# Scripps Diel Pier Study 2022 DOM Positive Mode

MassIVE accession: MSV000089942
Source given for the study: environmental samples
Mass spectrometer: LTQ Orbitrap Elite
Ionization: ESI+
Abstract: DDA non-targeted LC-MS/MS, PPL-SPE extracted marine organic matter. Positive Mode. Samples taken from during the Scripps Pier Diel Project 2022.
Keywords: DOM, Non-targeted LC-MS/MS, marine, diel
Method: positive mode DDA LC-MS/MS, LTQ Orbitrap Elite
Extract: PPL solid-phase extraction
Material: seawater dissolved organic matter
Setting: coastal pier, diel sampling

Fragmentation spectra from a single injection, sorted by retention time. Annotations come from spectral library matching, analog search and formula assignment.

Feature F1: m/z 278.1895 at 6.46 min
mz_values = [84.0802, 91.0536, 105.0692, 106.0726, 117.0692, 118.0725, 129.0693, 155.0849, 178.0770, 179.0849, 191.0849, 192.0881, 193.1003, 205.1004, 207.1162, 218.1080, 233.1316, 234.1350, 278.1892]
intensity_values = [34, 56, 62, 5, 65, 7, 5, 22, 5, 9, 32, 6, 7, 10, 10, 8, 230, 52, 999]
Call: [M+H]+ of Amitriptyline (C20H23N); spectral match. CN(C)CCC=C1c2ccccc2CCc2ccccc21.
Peak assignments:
  278.1892 C20H24N+ (precursor)
  233.1316 C18H17+ loss of C2H7N
  207.1162 C16H15+ from *C=C1c2ccccc2CCc2ccccc21
  205.1004 C16H13+ from *C=C1c2ccccc2CCc2ccccc21
  193.1003 C15H13+ loss of C5H11N
  191.0849 C15H11+ loss of C5H13N
  179.0849 C14H11+ loss of C6H13N
  155.0849 C12H11+
  129.0693 C10H9+
  117.0692 C9H9+
  105.0692 C8H9+
  91.0536 C7H7+ benzyl/tropylium
  84.0802 C5H10N+

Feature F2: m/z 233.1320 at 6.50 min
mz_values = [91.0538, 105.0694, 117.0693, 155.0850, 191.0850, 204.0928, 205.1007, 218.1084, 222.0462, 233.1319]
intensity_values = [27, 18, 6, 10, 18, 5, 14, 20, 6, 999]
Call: The ion is C18H17+.
Peak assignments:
  233.1319 C18H17+ (precursor)
  218.1084 C17H14+•
  205.1007 C16H13+ loss of C2H4
  204.0928 C16H12+•
  191.0850 C15H11+ loss of C3H6
  155.0850 C12H11+ loss of C6H6
  117.0693 C9H9+
  105.0694 C8H9+
  91.0538 C7H7+

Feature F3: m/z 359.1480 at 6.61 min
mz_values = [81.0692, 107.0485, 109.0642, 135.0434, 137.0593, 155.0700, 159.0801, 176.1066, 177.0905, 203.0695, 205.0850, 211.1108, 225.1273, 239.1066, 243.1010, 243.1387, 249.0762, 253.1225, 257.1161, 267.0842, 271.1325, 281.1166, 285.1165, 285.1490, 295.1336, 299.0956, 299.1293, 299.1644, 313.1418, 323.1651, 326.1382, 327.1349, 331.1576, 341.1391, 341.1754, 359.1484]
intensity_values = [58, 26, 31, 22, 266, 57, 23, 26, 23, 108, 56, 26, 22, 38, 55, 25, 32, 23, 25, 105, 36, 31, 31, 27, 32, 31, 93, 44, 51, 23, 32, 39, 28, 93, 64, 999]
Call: The ion is C20H23O6+.
Peak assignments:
  359.1484 C20H23O6+ (precursor)
  313.1418 C19H21O4+ loss of CH2O2
  281.1166 C18H17O3+ loss of C2H6O3
  271.1325 C17H19O3+ loss of C3H4O3
  267.0842 C13H15O6+ loss of C7H8
  257.1161 C16H17O3+
  243.1010 C15H15O3+
  239.1066 C16H15O2+
  225.1273 C16H17O+
  211.1108 C15H15O+
  205.0850 C12H13O3+
  203.0695 C12H11O3+
  177.0905 C11H13O2+
  159.0801 C11H11O+
  155.0700 C8H11O3+
  137.0593 C8H9O2+
  135.0434 C8H7O2+
  109.0642 C7H9O+
  107.0485 C7H7O+
  81.0692 C6H9+

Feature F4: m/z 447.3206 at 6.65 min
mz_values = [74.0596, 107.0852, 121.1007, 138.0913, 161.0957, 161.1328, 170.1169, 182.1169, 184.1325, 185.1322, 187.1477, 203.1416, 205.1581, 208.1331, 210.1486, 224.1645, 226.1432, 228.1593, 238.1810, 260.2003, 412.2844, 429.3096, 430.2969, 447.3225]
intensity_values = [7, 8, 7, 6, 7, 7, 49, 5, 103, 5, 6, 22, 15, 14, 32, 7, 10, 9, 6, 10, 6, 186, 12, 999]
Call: The ion is C26H43N2O4+.
Ranked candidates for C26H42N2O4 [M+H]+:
  0.23 CC(C=CC1CC2(CO2)CC(CN)O1)=CCC1OC(C)C(NC(=O)C=CC(C)C)CC1C
  0.03 CC1=NC2CCCCCCCC(=O)OC3CCC(CCCCCC(=O)OC1CC2)N=C3C (in silico)
  0.74 not listed
Peak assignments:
  447.3225 C26H43N2O4+ (precursor)
  429.3096 C26H41N2O3+ loss of H2O
  260.2003 C17H26NO+
  228.1593 C12H22NO3+
  226.1432 C12H20NO3+
  210.1486 C12H20NO2+
  208.1331 C12H18NO2+
  205.1581 C14H21O+
  203.1416 C14H19O+
  184.1325 C10H18NO2+
  170.1169 C9H16NO2+
  107.0852 C8H11+

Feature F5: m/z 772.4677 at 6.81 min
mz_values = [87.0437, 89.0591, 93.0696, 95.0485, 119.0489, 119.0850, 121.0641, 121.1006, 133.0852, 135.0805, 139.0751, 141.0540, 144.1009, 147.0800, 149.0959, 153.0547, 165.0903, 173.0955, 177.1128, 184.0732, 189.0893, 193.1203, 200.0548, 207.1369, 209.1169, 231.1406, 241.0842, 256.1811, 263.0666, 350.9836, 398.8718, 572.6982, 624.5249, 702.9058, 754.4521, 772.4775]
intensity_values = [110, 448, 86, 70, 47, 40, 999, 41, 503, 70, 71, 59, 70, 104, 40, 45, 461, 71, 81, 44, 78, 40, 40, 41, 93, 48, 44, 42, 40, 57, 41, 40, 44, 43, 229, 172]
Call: The ion is C36H70NO16+. Likely class: Phenol ethers.
Peak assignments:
  754.4521 C36H68NO15+ loss of H2O
  241.0842 C15H13O3+
  209.1169 C12H17O3+
  207.1369 C13H19O2+
  200.0548 C8H10NO5+
  189.0893 C12H13O2+
  173.0955 C12H13O+
  165.0903 C10H13O2+
  153.0547 C8H9O3+
  149.0959 C10H13O+
  147.0800 C10H11O+
  141.0540 C7H9O3+
  139.0751 C8H11O2+
  135.0805 C9H11O+
  133.0852 C6H13O3+
  121.1006 C9H13+
  121.0641 C8H9O+
  119.0489 C8H7O+
  95.0485 C6H7O+
  93.0696 C7H9+
  89.0591 C4H9O2+
  87.0437 C4H7O2+

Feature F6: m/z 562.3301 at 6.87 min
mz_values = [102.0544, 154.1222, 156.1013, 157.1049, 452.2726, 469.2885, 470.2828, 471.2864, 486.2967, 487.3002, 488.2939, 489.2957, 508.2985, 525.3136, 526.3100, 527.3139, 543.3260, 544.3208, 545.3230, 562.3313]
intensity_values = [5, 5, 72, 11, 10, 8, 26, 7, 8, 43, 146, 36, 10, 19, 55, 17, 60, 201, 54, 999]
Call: Not annotated.

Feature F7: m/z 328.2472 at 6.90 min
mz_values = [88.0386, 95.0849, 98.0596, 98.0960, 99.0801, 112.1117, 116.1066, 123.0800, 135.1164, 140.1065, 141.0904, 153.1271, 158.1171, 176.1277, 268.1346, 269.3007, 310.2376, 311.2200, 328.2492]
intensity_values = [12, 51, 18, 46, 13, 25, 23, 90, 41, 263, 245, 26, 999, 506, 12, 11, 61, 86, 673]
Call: Level 3: C18H33NO4 | [M+H]+ | CC(C)CC1NC(=O)CCCCCCCC(C)OC(=O)CC1O or isomer.
Peak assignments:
  328.2492 C18H34NO4+ (precursor)
  310.2376 C18H32NO3+ loss of H2O
  176.1277 C8H18NO3+
  158.1171 C8H16NO2+
  140.1065 C8H14NO+
  135.1164 C10H15+
  123.0800 C8H11O+
  116.1066 C6H14NO+
  112.1117 C7H14N+

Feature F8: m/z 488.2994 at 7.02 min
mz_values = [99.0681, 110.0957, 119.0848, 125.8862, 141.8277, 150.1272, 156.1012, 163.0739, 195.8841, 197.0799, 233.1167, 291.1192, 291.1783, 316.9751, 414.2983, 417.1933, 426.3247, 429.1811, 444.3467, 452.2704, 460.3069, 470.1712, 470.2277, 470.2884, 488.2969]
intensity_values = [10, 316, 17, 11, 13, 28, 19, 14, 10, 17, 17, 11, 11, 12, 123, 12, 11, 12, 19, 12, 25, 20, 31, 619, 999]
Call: The ion is C28H42NO6+.
Peak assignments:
  488.2969 C28H42NO6+ (precursor)
  470.2884 C28H40NO5+ loss of H2O
  414.2983 C26H40NO3+ loss of C2H2O3
  150.1272 C10H16N+
  110.0957 C7H12N+

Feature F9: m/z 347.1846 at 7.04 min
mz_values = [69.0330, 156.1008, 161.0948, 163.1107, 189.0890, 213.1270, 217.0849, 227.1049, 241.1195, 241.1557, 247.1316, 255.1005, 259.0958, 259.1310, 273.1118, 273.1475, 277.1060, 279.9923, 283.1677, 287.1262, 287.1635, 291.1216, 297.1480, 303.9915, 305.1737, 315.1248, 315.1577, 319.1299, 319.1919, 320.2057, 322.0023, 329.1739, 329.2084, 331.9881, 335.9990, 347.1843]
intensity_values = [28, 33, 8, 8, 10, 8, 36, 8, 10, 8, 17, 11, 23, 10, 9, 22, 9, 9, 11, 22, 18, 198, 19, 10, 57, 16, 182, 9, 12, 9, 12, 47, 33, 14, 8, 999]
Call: The ion is C20H27O5+.
Peak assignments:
  347.1843 C20H27O5+ (precursor)
  329.1739 C20H25O4+ loss of H2O
  315.1577 C19H23O4+ loss of CH4O
  305.1737 C18H25O4+ loss of C2H2O
  297.1480 C19H21O3+ loss of CH6O2
  291.1216 C16H19O5+ loss of C4H8
  287.1635 C18H23O3+ loss of C2H4O2
  287.1262 C17H19O4+ loss of C3H8O
  283.1677 C19H23O2+ loss of CH2O2 + H2O
  277.1060 C15H17O5+ loss of C5H10
  273.1475 C17H21O3+ loss of C3H6O2
  273.1118 C16H17O4+ loss of C4H10O
  259.1310 C16H19O3+ loss of C4H8O2
  259.0958 C15H15O4+ loss of C5H12O
  247.1316 C15H19O3+
  227.1049 C15H15O2+
  217.0849 C13H13O3+
  213.1270 C15H17O+
  163.1107 C11H15O+
  161.0948 C11H13O+
  69.0330 C4H5O+

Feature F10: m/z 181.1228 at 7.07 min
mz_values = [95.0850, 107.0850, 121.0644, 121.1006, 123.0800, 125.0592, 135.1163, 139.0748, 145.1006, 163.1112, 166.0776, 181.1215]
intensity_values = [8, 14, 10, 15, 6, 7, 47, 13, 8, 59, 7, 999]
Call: Tentative: Dihydroactinidiolide (C11H16O2, [M+H]+), CC1(C)CCCC2(C)OC(=O)C=C12, or a close isomer.
Peak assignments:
  181.1215 C11H17O2+ (precursor)
  163.1112 C11H15O+ loss of H2O
  145.1006 C11H13+ loss of 2 H2O
  139.0748 C8H11O2+ loss of C3H6
  135.1163 C10H15+ loss of CH2O2
  125.0592 C7H9O2+ loss of C4H8
  123.0800 C8H11O+ loss of C3H6O
  121.1006 C9H13+ loss of C2H4O2
  107.0850 C8H11+ loss of C3H6O2
  95.0850 C7H11+ loss of C4H6O2

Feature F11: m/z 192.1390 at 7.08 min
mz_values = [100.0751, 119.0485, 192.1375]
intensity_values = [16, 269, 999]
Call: The ion is C12H18NO+.
Peak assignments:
  192.1375 C12H18NO+ (precursor)
  119.0485 C8H7O+ loss of C4H11N
  100.0751 C5H10NO+ loss of C7H8

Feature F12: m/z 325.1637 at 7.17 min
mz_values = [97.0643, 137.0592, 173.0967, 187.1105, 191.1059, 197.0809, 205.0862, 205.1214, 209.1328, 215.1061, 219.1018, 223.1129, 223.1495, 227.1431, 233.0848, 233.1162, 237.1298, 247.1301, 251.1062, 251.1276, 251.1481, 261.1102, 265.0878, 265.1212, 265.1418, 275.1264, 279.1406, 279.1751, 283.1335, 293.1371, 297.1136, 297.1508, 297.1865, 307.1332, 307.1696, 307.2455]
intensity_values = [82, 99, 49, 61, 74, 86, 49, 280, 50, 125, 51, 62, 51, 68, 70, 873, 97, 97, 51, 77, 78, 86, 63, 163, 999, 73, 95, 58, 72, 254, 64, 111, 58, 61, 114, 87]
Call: Likely formula C17H24O6 ([M+H]+, ion C17H25O6+).
Peak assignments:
  293.1371 C16H21O5+ loss of CH4O
  275.1264 C16H19O4+ loss of CH6O2
  265.1418 C15H21O4+ loss of C2H4O2
  261.1102 C15H17O4+ loss of C2H8O2
  251.1276 C14H19O4+ loss of C3H6O2
  233.1162 C14H17O3+ loss of C3H8O3
  227.1431 C16H19O+ loss of CH6O5
  215.1061 C14H15O2+
  205.1214 C13H17O2+
  197.0809 C10H13O4+
  191.1059 C12H15O2+
  187.1105 C13H15O+
  137.0592 C8H9O2+
  97.0643 C6H9O+

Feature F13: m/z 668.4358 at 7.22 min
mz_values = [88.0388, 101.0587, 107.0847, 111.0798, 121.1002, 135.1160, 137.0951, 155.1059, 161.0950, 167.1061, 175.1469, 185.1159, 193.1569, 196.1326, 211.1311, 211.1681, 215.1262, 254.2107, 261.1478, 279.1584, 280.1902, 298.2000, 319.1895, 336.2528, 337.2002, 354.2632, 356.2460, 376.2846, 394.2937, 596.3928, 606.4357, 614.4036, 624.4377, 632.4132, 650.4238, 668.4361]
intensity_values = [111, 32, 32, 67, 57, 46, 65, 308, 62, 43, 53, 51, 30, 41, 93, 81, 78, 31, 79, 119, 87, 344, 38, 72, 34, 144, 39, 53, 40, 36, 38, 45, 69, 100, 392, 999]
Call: The ion is C36H62NO10+.
Peak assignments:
  668.4361 C36H62NO10+ (precursor)
  650.4238 C36H60NO9+ loss of H2O
  632.4132 C36H58NO8+ loss of 2 H2O
  614.4036 C36H56NO7+ loss of 3 H2O
  606.4357 C35H60NO7+ loss of CH2O3
  596.3928 C36H54NO6+ loss of H8O4
  394.2937 C23H40NO4+
  376.2846 C23H38NO3+
  354.2632 C20H36NO4+
  337.2002 C19H29O5+
  336.2528 C20H34NO3+
  319.1895 C19H27O4+
  298.2000 C16H28NO4+
  280.1902 C16H26NO3+
  279.1584 C16H23O4+
  261.1478 C16H21O3+
  254.2107 C15H28NO2+
  215.1262 C11H19O4+
  211.1681 C13H23O2+
  211.1311 C12H19O3+
  196.1326 C11H18NO2+
  193.1569 C13H21O+
  185.1159 C10H17O3+
  175.1469 C13H19+
  167.1061 C10H15O2+
  161.0950 C11H13O+
  155.1059 C9H15O2+
  137.0951 C9H13O+
  135.1160 C10H15+
  121.1002 C9H13+
  111.0798 C7H11O+
  107.0847 C8H11+
  101.0587 C5H9O2+
  88.0388 C3H6NO2+

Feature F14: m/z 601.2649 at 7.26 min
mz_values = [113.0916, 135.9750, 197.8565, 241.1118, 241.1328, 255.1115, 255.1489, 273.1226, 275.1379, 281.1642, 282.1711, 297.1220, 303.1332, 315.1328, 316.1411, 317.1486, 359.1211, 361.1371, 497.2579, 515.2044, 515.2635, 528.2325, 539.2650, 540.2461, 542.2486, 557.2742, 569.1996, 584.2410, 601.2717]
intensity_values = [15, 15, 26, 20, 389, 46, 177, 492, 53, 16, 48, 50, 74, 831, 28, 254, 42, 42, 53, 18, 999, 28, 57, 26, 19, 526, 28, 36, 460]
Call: Likely formula C33H36N4O7 ([M+H]+, ion C33H37N4O7+). Likely class: Tetrapyrroles and derivatives.
Peak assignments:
  557.2742 C32H37N4O5+ loss of CO2
  539.2650 C32H35N4O4+ loss of CH2O3
  515.2635 C30H35N4O4+ loss of C3H2O3
  361.1371 C18H21N2O6+
  359.1211 C18H19N2O6+
  317.1486 C17H21N2O4+
  315.1328 C17H19N2O4+
  303.1332 C16H19N2O4+
  297.1220 C17H17N2O3+
  275.1379 C15H19N2O3+
  273.1226 C15H17N2O3+
  255.1489 C16H19N2O+
  255.1115 C15H15N2O2+
  241.1328 C15H17N2O+

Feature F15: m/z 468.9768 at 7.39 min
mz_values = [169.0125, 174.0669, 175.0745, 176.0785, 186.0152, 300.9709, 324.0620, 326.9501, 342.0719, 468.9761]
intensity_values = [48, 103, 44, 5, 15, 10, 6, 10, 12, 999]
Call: No annotation.

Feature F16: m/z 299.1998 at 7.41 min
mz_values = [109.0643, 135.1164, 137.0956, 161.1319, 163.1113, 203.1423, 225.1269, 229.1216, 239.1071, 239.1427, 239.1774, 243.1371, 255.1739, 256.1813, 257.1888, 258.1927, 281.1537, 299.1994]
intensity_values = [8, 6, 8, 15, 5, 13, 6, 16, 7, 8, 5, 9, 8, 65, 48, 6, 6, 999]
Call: The ion is C20H27O2+.
Peak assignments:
  299.1994 C20H27O2+ (precursor)
  257.1888 C18H25O+ loss of C2H2O
  256.1813 C18H24O+•
  255.1739 C18H23O+ loss of C2H4O
  243.1371 C16H19O2+ loss of C4H8
  239.1774 C18H23+ loss of C2H4O2
  239.1427 C17H19O+ loss of C3H8O
  229.1216 C15H17O2+ loss of C5H10
  225.1269 C16H17O+ loss of C4H10O
  203.1423 C14H19O+ loss of C6H8O
  163.1113 C11H15O+
  161.1319 C12H17+
  137.0956 C9H13O+
  135.1164 C10H15+
  109.0643 C7H9O+

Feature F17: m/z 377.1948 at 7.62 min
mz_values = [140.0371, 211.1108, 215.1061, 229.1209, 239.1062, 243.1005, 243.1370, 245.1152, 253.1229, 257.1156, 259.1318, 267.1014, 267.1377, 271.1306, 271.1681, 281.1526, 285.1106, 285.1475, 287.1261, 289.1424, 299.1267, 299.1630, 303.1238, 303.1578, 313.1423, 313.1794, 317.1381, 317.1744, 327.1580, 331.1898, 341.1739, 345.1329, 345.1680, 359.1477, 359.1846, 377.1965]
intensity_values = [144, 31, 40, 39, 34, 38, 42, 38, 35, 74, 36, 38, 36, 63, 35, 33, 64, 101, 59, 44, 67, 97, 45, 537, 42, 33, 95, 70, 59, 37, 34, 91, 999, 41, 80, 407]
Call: Likely formula C21H28O6 ([M+H]+, ion C21H29O6+).
Peak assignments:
  377.1965 C21H29O6+ (precursor)
  359.1846 C21H27O5+ loss of H2O
  345.1680 C20H25O5+ loss of CH4O
  327.1580 C20H23O4+ loss of CH6O2
  317.1744 C19H25O4+ loss of C2H4O2
  317.1381 C18H21O5+ loss of C3H8O
  313.1423 C19H21O4+ loss of C2H8O2
  303.1578 C18H23O4+ loss of C3H6O2
  299.1630 C19H23O3+ loss of C2H6O3
  299.1267 C18H19O4+ loss of C3H10O2
  289.1424 C17H21O4+ loss of C4H8O2
  287.1261 C17H19O4+ loss of C4H10O2
  285.1475 C18H21O3+ loss of C3H8O3
  271.1306 C17H19O3+
  257.1156 C16H17O3+
  243.1370 C16H19O2+
  215.1061 C14H15O2+

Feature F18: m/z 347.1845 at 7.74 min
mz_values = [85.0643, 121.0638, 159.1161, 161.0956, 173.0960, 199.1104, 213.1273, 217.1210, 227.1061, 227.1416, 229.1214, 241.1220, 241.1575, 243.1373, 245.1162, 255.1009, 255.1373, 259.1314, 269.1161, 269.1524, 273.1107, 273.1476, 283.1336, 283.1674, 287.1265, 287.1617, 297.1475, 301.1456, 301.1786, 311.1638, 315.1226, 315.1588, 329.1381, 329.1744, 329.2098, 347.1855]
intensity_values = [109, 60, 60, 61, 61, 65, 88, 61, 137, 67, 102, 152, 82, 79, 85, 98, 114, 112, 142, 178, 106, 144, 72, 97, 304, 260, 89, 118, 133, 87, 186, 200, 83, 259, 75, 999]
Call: The ion is C20H27O5+.
Peak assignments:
  347.1855 C20H27O5+ (precursor)
  329.1744 C20H25O4+ loss of H2O
  315.1588 C19H23O4+ loss of CH4O
  311.1638 C20H23O3+ loss of 2 H2O
  301.1786 C19H25O3+ loss of CH2O2
  297.1475 C19H21O3+ loss of CH6O2
  287.1617 C18H23O3+ loss of C2H4O2
  287.1265 C17H19O4+ loss of C3H8O
  283.1674 C19H23O2+ loss of CH2O2 + H2O
  273.1476 C17H21O3+ loss of C3H6O2
  273.1107 C16H17O4+ loss of C4H10O
  269.1524 C18H21O2+ loss of C2H6O3
  269.1161 C17H17O3+ loss of C3H10O2
  259.1314 C16H19O3+ loss of C4H8O2
  255.1373 C17H19O2+ loss of C3H8O3
  245.1162 C15H17O3+
  243.1373 C16H19O2+
  241.1575 C17H21O+
  241.1220 C16H17O2+
  229.1214 C15H17O2+
  227.1416 C16H19O+
  227.1061 C15H15O2+
  217.1210 C14H17O2+
  213.1273 C15H17O+
  199.1104 C14H15O+
  173.0960 C12H13O+
  161.0956 C11H13O+
  159.1161 C12H15+
  121.0638 C8H9O+
  85.0643 C5H9O+
